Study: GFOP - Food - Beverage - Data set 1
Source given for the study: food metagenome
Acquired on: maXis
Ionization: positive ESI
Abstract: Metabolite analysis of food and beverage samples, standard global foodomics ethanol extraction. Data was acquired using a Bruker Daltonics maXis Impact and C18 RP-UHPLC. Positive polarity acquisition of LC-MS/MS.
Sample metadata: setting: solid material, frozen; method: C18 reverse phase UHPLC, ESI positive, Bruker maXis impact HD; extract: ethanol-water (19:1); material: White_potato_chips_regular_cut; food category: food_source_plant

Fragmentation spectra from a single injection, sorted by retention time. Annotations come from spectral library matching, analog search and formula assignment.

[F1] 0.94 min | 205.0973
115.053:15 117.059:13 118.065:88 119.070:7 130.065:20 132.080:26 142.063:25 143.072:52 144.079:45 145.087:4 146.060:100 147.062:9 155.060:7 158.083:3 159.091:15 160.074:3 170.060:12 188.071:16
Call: Neutral formula C11H12N2O2 ([M+H]+); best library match Tryptophan, SMILES O=C(O)C(N)Cc1c[nH]c2ccccc12.
Annotated peaks: 188.071: C11H10NO2+ (loss of NH3); 170.060: C11H8NO+ (loss of H2O + NH3); 159.091: C10H11N2+ tryptophan immonium; 146.060: C9H8NO+ (loss of C2H5NO); 143.072: C10H9N+•; 132.080: C9H10N+ (*Cc1c[nH]c2ccccc12); 130.065: C9H8N+ indolylmethyl (quinolinium); 118.065: C8H8N+ (*c1c[nH]c2ccccc12); 115.053: C9H7+ (loss of C2H6N2O2)

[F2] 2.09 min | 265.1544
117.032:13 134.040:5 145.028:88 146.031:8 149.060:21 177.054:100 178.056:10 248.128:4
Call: Neutral formula C14H20N2O3 ([M+H]+); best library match Feruloylputrescine, SMILES COc1cc(C=CC(=O)NCCCCN)ccc1O. Class: Phenylpropanoids and polyketides / Cinnamic acids and derivatives.
Annotated peaks: 248.128: C14H18NO3+ (loss of NH3); 177.054: C10H9O3+ feruloyl acylium; 149.060: C9H9O2+ (*C=Cc1ccc(O)c(OC)c1); 145.028: C9H5O2+

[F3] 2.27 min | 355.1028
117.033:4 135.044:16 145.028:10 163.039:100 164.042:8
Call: Putatively Chlorogenic Acid (C16H18O9, [M+H]+): O=C(C=Cc1ccc(O)c(O)c1)OC1CC(O)(C(=O)O)CC(O)C1O Could also be Cryptochlorogenic acid (O=C(C=Cc1ccc(O)c(O)c1)OC1C(O)CC(O)(C(=O)O)CC1O). Class: Organic oxygen compounds / Organooxygen compounds.
Annotated peaks: 163.039: C9H7O3+; 145.028: C9H5O2+; 135.044: C8H7O2+; 117.033: C8H5O+

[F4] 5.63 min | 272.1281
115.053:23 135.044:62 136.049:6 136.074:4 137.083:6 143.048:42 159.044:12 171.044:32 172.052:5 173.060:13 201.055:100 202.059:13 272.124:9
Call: Level 2: Piperyline | C16H17NO3 | [M+H]+ | c12cc(C=CC=CC(=O)N3CCCC3)ccc1OCO2. Compound class: Organoheterocyclic compounds > Benzodioxoles.
Annotated peaks: 201.055: C12H9O3+ (*C(=O)C=CC=Cc1ccc2c(c1)OCO2); 173.060: C11H9O2+ (*C=CC=Cc1ccc2c(c1)OCO2); 171.044: C11H7O2+; 159.044: C10H7O2+; 143.048: C10H7O+; 135.044: C8H7O2+

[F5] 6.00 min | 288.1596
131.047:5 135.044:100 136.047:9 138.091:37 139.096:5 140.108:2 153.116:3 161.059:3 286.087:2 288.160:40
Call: Putatively Piperanine (C17H21NO3, [M+H]+): c1cc(CCC=CC(=O)N2CCCCC2)cc2c1OCO2.
Annotated peaks: 288.160: precursor; 161.059: C10H9O2+; 140.108: C8H14NO+ (*C=CC(=O)N1CCCCC1); 138.091: C8H12NO+ (*C=CC(=O)N1CCCCC1); 135.044: C8H7O2+ methylenedioxybenzyl or methoxybenzoyl

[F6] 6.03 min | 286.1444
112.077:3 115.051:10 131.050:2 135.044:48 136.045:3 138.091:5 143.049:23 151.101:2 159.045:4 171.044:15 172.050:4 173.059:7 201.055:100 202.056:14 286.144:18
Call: Neutral formula C17H19NO3 ([M+H]+); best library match Piperine, SMILES O=C(C=CC=Cc1ccc2c(c1)OCO2)N1CCCCC1. (Alkaloids and derivatives).
Annotated peaks: 286.144: precursor; 201.055: C12H9O3+ (*C(=O)C=CC=Cc1ccc2c(c1)OCO2); 173.059: C11H9O2+ (*C=CC=Cc1ccc2c(c1)OCO2); 171.044: C11H7O2+; 159.045: C10H7O2+; 143.049: C10H7O+; 135.044: C8H7O2+

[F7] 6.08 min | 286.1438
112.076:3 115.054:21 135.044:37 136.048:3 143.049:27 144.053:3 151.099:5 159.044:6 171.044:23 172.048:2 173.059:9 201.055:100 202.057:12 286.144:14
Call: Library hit: Piperine; C17H19NO3; [M+H]+; O=C(C=CC=Cc1ccc2c(c1)OCO2)N1CCCCC1.
Annotated peaks: 286.144: precursor; 201.055: C12H9O3+ (*C(=O)C=CC=Cc1ccc2c(c1)OCO2); 173.059: C11H9O2+ (*C=CC=Cc1ccc2c(c1)OCO2); 171.044: C11H7O2+; 159.044: C10H7O2+; 143.049: C10H7O+; 135.044: C8H7O2+; 115.054: C9H7+; 112.076: C6H10NO+ (*C(=O)N1CCCCC1)

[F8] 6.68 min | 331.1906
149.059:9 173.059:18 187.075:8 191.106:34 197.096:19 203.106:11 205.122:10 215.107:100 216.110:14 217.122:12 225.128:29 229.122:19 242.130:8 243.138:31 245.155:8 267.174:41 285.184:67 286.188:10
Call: C20H26O4, seen as [M+H]+. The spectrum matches carnosol, CC(C)c1cc2c(c(O)c1O)C13CCCC(C)(C)C1CC2OC3=O (MSI level 2). Belongs to Lipids and lipid-like molecules > Prenol lipids.
Annotated peaks: 285.184: C19H25O2+ (loss of CH2O2); 267.174: C19H23O+ (loss of CH2O2 + H2O); 243.138: C16H19O2+ (loss of C4H8O2); 229.122: C15H17O2+; 225.128: C16H17O+; 217.122: C14H17O2+; 215.107: C14H15O2+; 205.122: C13H17O2+; 203.106: C13H15O2+; 197.096: C14H13O+; 191.106: C12H15O2+; 187.075: C12H11O2+; 173.059: C11H9O2+; 149.059: C9H9O2+

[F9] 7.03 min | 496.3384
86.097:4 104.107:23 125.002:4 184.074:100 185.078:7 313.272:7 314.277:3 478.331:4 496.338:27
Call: LPC 16:0, C24H50NO7P, [M+H]+; lysophosphatidylcholine by its class-specific fragments.
Annotated peaks: 496.338: precursor; 313.272: C19H37O3+; 184.074: C5H15NO4P+; 104.107: C5H14NO+; 86.097: C5H12N+

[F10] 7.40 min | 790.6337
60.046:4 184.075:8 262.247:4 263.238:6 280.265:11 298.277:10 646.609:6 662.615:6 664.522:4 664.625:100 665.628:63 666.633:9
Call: Ion formula C44H89NO8P+; adduct and structure open. Confidence 0.97.
Annotated peaks: 664.625: C42H82NO4+; 263.238: C18H31O+; 184.075: C12H10NO+

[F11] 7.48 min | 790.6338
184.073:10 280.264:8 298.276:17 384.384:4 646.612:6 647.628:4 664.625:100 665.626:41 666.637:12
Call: Ion formula C44H89NO8P+; adduct and structure open. Confidence 0.97.
Annotated peaks: 666.637: C42H84NO4+; 664.625: C42H82NO4+; 646.612: C42H80NO3+; 280.264: C18H34NO+; 184.073: C5H15NO4P+

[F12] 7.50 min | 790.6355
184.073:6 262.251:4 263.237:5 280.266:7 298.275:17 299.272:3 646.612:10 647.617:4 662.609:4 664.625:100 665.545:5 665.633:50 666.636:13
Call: Ion formula C44H89NO8P+; adduct and structure open. Confidence 0.97.
Annotated peaks: 665.545: C37H78O7P+; 664.625: C42H82NO4+; 646.612: C42H80NO3+; 298.275: C18H36NO2+; 263.237: C18H31O+; 184.073: C5H15NO4P+

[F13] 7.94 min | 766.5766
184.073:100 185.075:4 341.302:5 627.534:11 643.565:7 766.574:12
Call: [M+H]+ of PC O-36:5, C44H80NO7P (rule-based lipid annotation).
Annotated peaks: 766.574: precursor; 643.565: C42H75O4+; 627.534: C41H71O4+; 184.073: C5H15NO4P+

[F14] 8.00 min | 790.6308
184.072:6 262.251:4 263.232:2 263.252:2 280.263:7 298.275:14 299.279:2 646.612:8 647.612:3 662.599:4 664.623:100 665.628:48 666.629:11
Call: Ion formula C44H89NO8P+; adduct and structure open. Confidence 0.97.
Annotated peaks: 664.623: C42H82NO4+; 646.612: C42H80NO3+; 298.275: C18H36NO2+; 280.263: C18H34NO+

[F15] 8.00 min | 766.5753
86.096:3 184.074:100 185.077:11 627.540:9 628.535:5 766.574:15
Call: Lipid: PC O-36:5 (C44H80NO7P, [M+H]+).
Annotated peaks: 766.574: precursor; 184.074: C5H15NO4P+

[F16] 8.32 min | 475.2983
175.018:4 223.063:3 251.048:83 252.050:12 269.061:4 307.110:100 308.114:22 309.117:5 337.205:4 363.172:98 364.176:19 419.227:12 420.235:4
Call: C28H44O4P+; most likely C28H43O4P as [M+H]+. No structure assigned. Likely class: Organic phosphoric acids and derivatives. Confidence 0.90.
Annotated peaks: 363.172: C20H28O4P+; 307.110: C16H20O4P+
Ranked candidates for C28H43O4P [M+H]+: bis(2,4-ditert-butylphenyl) hydrogen phosphate, CC(C)(C)c1ccc(OP(=O)(O)Oc2ccc(C(C)(C)C)cc2C(C)(C)C)c(C(C)(C)C)c1, p=30%; bis(2,6-ditert-butylphenyl) hydrogen phosphate, CC(C)(C)c1cccc(C(C)(C)C)c1OP(=O)(O)Oc1c(C(C)(C)C)cccc1C(C)(C)C, p=7%; CC(C)(C)CC(C)(C)c1ccc(OP(=O)(O)Oc2ccc(C(C)(C)CC(C)(C)C)cc2)cc1, p=4%; bis(3,5-ditert-butylphenyl) hydrogen phosphate, CC(C)(C)c1cc(OP(=O)(O)Oc2cc(C(C)(C)C)cc(C(C)(C)C)c2)cc(C(C)(C)C)c1, p=3%; other, p=56%

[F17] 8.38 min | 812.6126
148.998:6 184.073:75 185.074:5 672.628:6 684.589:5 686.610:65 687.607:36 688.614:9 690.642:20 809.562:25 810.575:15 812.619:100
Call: phosphatidylcholine; PC 38:3; C46H86NO8P; [M+H]+.
Annotated peaks: 812.619: precursor; 686.610: C44H80NO4+; 672.628: C44H82NO3+; 184.073: C5H15NO4P+

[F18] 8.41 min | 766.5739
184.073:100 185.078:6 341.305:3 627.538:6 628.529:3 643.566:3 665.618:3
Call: Lipid: PC O-36:5 (C44H80NO7P, [M+H]+).
Annotated peaks: 184.073: C5H15NO4P+

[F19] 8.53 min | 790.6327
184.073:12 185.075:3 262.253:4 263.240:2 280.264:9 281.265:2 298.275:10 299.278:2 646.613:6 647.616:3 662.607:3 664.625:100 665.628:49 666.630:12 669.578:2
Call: Ion formula C44H89NO8P+; adduct and structure open. Confidence 0.97.
Annotated peaks: 664.625: C42H82NO4+; 646.613: C42H80NO3+; 298.275: C18H36NO2+; 280.264: C18H34NO+; 262.253: C18H32N+; 184.073: C5H15NO4P+

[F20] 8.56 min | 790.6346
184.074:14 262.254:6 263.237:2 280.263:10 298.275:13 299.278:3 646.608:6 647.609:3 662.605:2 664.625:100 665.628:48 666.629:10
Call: Ion formula C44H89NO8P+; adduct and structure open. Confidence 0.97.
Annotated peaks: 664.625: C42H82NO4+; 298.275: C18H36NO2+; 280.263: C18H34NO+; 262.254: C18H32N+; 184.074: C5H15NO4P+

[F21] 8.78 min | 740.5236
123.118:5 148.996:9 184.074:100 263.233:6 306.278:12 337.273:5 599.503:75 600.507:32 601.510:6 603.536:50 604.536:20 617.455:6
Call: Ion formula C41H75NO8P+; adduct and structure open. Likely class: Glycerophospholipids. Confidence 1.00.
Annotated peaks: 617.455: C34H66O7P+; 603.536: C39H71O4+; 599.503: C39H67O4+; 337.273: C21H37O3+; 306.278: C20H36NO+; 184.074: C5H15NO4P+

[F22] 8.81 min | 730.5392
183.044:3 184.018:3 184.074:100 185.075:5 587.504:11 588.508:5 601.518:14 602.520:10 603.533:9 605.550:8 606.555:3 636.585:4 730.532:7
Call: Level 3: PC 32:2 | C40H76NO8P | [M+H]+.
Annotated peaks: 730.532: precursor; 605.550: C39H73O4+; 603.533: C39H71O4+; 601.518: C39H69O4+; 587.504: C38H67O4+; 184.074: C5H15NO4P+

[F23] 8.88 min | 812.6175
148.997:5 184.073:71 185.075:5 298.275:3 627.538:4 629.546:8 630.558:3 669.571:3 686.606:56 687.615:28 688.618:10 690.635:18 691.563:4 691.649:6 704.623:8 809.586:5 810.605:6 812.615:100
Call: PC 38:3, C46H86NO8P, [M+H]+; phosphatidylcholine by its class-specific fragments. Sum composition; the individual chains are not resolved.
Annotated peaks: 812.615: precursor; 704.623: C45H85O3P+•; 691.563: C39H80O7P+; 690.635: C44H84NO4+; 686.606: C44H80NO4+; 298.275: C18H36NO2+; 184.073: C5H15NO4P+

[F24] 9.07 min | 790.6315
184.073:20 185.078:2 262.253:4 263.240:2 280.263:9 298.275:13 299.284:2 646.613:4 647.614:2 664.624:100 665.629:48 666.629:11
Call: Ion formula C44H89NO8P+; adduct and structure open. Confidence 0.97.
Annotated peaks: 664.624: C42H82NO4+; 646.613: C42H80NO3+; 298.275: C18H36NO2+; 280.263: C18H34NO+; 262.253: C18H32N+; 184.073: C5H15NO4P+

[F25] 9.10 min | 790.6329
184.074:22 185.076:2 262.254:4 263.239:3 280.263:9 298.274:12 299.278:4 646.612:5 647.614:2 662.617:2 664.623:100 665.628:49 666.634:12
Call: Ion formula C44H89NO8P+; adduct and structure open. Confidence 0.97.
Annotated peaks: 664.623: C42H82NO4+; 646.612: C42H80NO3+; 298.274: C18H36NO2+; 280.263: C18H34NO+; 184.074: C5H15NO4P+

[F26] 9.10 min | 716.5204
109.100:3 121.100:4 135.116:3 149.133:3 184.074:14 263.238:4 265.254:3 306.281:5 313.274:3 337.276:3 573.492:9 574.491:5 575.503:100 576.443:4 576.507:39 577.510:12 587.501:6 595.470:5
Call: Ion formula C39H75NO8P+; adduct and structure open. Confidence 1.00.
Annotated peaks: 595.470: C32H68O7P+; 587.501: C38H67O4+; 575.503: C37H67O4+; 184.074: C5H15NO4P+

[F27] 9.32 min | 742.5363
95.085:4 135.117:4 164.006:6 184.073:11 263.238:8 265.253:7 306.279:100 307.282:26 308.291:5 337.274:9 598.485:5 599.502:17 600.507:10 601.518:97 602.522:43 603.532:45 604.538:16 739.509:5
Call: Ion formula C41H77NO8P+; adduct and structure open. Likely class: Glycerophospholipids. Confidence 0.99.
Annotated peaks: 603.532: C39H71O4+; 601.518: C39H69O4+; 599.502: C39H67O4+; 337.274: C21H37O3+; 306.279: C20H36NO+; 265.253: C18H33O+; 263.238: C18H31O+; 184.073: C5H15NO4P+; 135.117: C10H15+; 95.085: C7H11+

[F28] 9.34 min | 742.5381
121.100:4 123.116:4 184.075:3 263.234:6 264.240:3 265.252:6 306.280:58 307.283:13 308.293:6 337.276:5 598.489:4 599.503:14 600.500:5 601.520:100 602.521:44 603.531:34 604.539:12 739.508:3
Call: [M+H]+ of PE 36:3, C41H76NO8P (rule-based lipid annotation).
Annotated peaks: 601.520: C39H69O4+; 600.500: C38H66NO4+; 599.503: C39H67O4+; 306.280: C20H36NO+; 265.252: C18H33O+

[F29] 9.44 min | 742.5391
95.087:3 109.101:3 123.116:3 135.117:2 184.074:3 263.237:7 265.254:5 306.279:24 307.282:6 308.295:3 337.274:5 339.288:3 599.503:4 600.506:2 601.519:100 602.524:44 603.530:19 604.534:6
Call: phosphatidylethanolamine; PE 36:3; C41H76NO8P; [M+H]+.
Annotated peaks: 601.519: C39H69O4+; 599.503: C39H67O4+; 337.274: C21H37O3+; 306.279: C20H36NO+; 265.254: C18H33O+; 263.237: C18H31O+
